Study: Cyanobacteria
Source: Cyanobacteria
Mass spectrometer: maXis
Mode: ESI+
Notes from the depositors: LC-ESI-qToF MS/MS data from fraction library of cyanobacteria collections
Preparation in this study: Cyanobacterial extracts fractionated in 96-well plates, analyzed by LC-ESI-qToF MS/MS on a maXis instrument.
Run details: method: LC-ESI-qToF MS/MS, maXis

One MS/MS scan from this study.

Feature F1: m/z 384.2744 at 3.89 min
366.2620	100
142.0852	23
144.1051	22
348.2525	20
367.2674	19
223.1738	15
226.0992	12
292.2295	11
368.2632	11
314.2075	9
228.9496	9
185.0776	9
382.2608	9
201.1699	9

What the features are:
F1 (384.2744): Composition C21H38NO5+; not identified further.
